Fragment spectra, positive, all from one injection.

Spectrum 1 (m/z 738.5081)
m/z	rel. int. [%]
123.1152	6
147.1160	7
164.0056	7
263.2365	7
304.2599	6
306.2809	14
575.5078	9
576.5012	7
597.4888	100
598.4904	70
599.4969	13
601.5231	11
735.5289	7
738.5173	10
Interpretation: PE 36:5, C41H72NO8P, [M+H]+; phosphatidylethanolamine by its class-specific fragments. Eluted at 10.3 min.

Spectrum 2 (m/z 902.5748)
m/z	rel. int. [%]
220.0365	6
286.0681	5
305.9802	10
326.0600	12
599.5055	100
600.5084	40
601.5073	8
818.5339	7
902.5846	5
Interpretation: Likely formula C47H84NO13P ([M+H]+, ion C47H85NO13P+). Likely class: Glycerophospholipids. Estimated probability 0.96. Eluted at 10.3 min.
Possible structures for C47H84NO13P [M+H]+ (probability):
  0.22 CCCCCC=CCC=CCCCCCCCC(=O)OCC(COP(=O)(O)OCCNCC1(O)OCC(O)C(O)C1O)OC(=O)CCCCCCCC=CCC=CCCCCC (in silico)
  0.78 none of these

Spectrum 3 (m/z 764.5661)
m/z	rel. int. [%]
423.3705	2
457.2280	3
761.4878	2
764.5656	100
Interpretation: Lipid HexCer 36:2;O3 (C42H79NO9, [M+Na]+); chains and positions are not fixed. This ion alone may not settle the call. Estimated probability 0.92. Eluted at 10.4 min.

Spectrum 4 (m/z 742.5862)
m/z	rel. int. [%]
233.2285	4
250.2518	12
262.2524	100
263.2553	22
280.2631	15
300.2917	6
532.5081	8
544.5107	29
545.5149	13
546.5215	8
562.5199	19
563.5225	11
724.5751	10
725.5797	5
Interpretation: Main product ions: 544.5107 C36H66NO2+, 262.2524 C18H32N+. Likely formula C42H79NO9 ([M+H]+, ion C42H80NO9+). Likely class: Sphingolipids. Estimated probability 1.00. Eluted at 10.4 min.

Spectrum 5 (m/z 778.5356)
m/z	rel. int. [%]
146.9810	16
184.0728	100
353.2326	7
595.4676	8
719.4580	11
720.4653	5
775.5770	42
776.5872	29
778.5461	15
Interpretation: The ion is C42H78NNaO8P+. Likely class: Glycerophospholipids. This ion alone may not settle the call. Estimated probability 0.97. Eluted at 10.9 min.

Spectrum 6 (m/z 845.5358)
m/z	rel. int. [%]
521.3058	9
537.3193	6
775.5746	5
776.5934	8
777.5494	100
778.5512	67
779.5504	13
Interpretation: Unknown. Eluted at 11.1 min.

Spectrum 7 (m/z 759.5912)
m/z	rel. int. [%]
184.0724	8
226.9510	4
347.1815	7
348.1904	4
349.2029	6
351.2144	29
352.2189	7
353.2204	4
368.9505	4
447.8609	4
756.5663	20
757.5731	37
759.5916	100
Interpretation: Unknown. Eluted at 12.1 min.

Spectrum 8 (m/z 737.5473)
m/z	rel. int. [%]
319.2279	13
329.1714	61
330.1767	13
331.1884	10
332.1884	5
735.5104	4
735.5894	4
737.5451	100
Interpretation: No confident match or formula. Eluted at 12.8 min.

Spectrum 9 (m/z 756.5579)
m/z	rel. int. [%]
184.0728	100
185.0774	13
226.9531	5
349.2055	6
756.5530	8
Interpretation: Level 3: PC 34:3 | C42H78NO8P | [M+H]+. Eluted at 13.1 min.

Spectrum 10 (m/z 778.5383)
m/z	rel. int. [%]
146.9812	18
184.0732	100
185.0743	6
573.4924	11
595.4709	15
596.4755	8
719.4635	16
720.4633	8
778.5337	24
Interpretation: Fragment formulas: 719.4635 C41H68O8P+, 184.0732 C5H15NO4P+. Lipid PC 36:6 (C44H76NO8P, [M+H]+); chains and positions are not fixed. Estimated probability 0.99. Eluted at 13.1 min.

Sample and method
Source given for the study: food metagenome
Instrument: maXis
Study design: Food and beverage samples (tea, coffee, tomato, meat, milk and yogurt) were profiled by untargeted LC-MS/MS as part of a FoodOmics class project. The design is mainly a survey of food types, with some time-course tomato samples.
Method: C18 reversed-phase UHPLC, maXis Impact, positive mode
Extract: ethanol
Material: White tea
Study: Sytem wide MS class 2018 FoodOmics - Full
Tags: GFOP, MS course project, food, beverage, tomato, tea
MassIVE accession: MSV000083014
